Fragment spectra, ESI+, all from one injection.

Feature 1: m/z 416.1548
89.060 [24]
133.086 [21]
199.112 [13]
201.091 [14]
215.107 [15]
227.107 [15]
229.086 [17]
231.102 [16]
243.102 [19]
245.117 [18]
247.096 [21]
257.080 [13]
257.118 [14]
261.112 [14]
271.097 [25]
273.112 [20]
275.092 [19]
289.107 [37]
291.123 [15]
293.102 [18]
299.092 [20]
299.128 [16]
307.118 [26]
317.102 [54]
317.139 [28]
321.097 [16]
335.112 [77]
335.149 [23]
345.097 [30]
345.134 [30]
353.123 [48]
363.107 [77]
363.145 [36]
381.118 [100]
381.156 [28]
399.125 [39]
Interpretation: Likely formula C18H22O10 ([M+NH4]+, ion C18H26NO10+). Retention time: 208 s.
Fragment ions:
89.060 C4H9O2+
199.112 C14H15O+
201.091 C13H13O2+
215.107 C14H15O2+
227.107 C15H15O2+
231.102 C14H15O3+
243.102 C15H15O3+
245.117 C15H17O3+
247.096 C14H15O4+
257.118 C16H17O3+
271.097 C16H15O4+
273.112 C16H17O4+
275.092 C15H15O5+
289.107 C16H17O5+
291.123 C16H19O5+
293.102 C15H17O6+
299.092 C17H15O5+
307.118 C16H19O6+
317.102 C17H17O6+ (loss of CH9NO4)
321.097 C16H17O7+ (loss of C2H9NO3)
335.112 C17H19O7+ (loss of CH7NO3)
353.123 C17H21O8+ (loss of CH5NO2)
381.118 C18H21O9+ (loss of H2O + NH3)

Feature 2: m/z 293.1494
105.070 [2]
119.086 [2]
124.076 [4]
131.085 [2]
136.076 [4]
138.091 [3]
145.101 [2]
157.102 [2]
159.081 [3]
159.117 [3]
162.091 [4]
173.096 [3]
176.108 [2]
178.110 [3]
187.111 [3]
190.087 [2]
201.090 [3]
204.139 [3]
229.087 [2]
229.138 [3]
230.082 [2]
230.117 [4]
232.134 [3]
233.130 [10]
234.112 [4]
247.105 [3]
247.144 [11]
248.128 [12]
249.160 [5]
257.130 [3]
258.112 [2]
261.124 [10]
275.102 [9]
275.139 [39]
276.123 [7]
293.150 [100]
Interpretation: Likely formula C15H20N2O4 ([M+H]+, ion C15H21N2O4+). Retention time: 208 s.
Ranked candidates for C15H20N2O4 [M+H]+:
0.06 Bripiodionen, CC(C)C1OC(=C2C(=O)C(CC(N)=O)N=C2O)C=CC1C
0.05 Epiderstatin, CC1CC(C)C(O)=NC1=CC(=O)CC1CC(=O)N=C(O)C1
0.89 not listed
Fragment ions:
105.070 C8H9+
119.086 C9H11+
124.076 C7H10NO+
131.085 C10H11+
136.076 C8H10NO+
138.091 C8H12NO+
157.102 C12H13+
159.081 C11H11O+
159.117 C12H15+
162.091 C10H12NO+
176.108 C11H14NO+
190.087 C11H12NO2+
204.139 C13H18NO+ (loss of C2H3NO3)
229.087 C14H13O3+ (loss of CH8N2O)
230.082 C13H12NO3+ (loss of C2H9NO)
230.117 C14H16NO2+ (loss of CH5NO2)
232.134 C14H18NO2+ (loss of CH3NO2)
233.130 C13H17N2O2+ (loss of C2H4O2)
234.112 C13H16NO3+ (loss of C2H5NO)
247.144 C14H19N2O2+ (loss of CH2O2)
248.128 C14H18NO3+ (loss of CH3NO)
249.160 C14H21N2O2+ (loss of CO2)
261.124 C14H17N2O3+ (loss of CH4O)
275.139 C15H19N2O3+ (loss of H2O)
276.123 C15H18NO4+ (loss of NH3)
293.150 precursor

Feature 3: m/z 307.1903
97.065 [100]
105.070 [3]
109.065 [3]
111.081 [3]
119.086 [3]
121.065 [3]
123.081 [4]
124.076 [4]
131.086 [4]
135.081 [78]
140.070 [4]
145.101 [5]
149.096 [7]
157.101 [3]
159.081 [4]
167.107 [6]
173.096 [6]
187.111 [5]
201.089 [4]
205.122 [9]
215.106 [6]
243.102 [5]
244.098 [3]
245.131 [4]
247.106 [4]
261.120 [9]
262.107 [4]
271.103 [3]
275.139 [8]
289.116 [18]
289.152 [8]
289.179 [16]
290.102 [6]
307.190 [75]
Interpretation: Composition C18H27O4+; not identified further. Retention time: 217 s.
Fragment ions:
97.065 C6H9O+
135.081 C9H11O+
149.096 C10H13O+
167.107 C10H15O2+
173.096 C12H13O+
205.122 C13H17O2+
307.190 precursor

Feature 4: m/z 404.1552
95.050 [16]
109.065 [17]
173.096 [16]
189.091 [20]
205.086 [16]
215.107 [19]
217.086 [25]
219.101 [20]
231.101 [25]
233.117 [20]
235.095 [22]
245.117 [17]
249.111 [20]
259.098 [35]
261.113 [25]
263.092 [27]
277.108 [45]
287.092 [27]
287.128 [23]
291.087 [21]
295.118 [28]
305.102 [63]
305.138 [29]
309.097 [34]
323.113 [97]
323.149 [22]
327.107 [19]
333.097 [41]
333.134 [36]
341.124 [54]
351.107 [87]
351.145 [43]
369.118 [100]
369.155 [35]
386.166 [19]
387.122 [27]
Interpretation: Likely formula C17H22O10 ([M+NH4]+, ion C17H26NO10+). Retention time: 220 s.
Fragment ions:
95.050 C6H7O+
109.065 C7H9O+
173.096 C12H13O+
189.091 C12H13O2+
205.086 C12H13O3+
215.107 C14H15O2+
217.086 C13H13O3+
231.101 C14H15O3+
233.117 C14H17O3+
259.098 C15H15O4+
261.113 C15H17O4+
263.092 C14H15O5+
277.108 C15H17O5+
287.092 C16H15O5+
291.087 C15H15O6+
295.118 C15H19O6+
305.102 C16H17O6+ (loss of CH9NO4)
309.097 C15H17O7+ (loss of C2H9NO3)
323.113 C16H19O7+ (loss of CH7NO3)
341.124 C16H21O8+ (loss of CH5NO2)
351.107 C17H19O8+ (loss of 2 H2O + NH3)
369.118 C17H21O9+ (loss of H2O + NH3)

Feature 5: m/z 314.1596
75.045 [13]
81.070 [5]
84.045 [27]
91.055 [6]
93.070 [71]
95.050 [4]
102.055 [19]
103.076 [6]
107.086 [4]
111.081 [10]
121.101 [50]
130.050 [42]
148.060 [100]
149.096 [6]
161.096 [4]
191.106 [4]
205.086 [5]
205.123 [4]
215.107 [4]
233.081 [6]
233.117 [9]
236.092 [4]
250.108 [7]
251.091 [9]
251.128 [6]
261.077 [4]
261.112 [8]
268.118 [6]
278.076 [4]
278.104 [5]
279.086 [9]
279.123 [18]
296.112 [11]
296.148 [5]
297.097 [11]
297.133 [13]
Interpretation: Composition C15H24NO6+; not identified further. Class: Carboxylic acids and derivatives. Retention time: 222 s.
Fragment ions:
75.045 C3H7O2+
81.070 C6H9+
84.045 C4H6NO+
91.055 C7H7+
93.070 C7H9+
95.050 C6H7O+
102.055 C4H8NO2+
103.076 C5H11O2+
111.081 C7H11O+
121.101 C9H13+
130.050 C5H8NO3+
148.060 C5H10NO4+
149.096 C10H13O+
191.106 C12H15O2+
205.086 C12H13O3+
215.107 C14H15O2+ (loss of CH9NO4)
233.081 C13H13O4+ (loss of C2H11NO2)
233.117 C14H17O3+ (loss of CH7NO3)
250.108 C13H16NO4+ (loss of C2H8O2)
251.128 C14H19O4+ (loss of CH5NO2)
261.112 C15H17O4+ (loss of 2 H2O + NH3)
268.118 C13H18NO5+ (loss of C2H6O)
279.123 C15H19O5+ (loss of H2O + NH3)
297.133 C15H21O6+ (loss of NH3)

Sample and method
Source given for the study: environmental samples
Acquired on: Q Exactive
Preparation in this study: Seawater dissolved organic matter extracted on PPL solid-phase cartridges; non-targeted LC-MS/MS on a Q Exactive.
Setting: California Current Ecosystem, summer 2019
Extract: PPL solid-phase extraction
Material: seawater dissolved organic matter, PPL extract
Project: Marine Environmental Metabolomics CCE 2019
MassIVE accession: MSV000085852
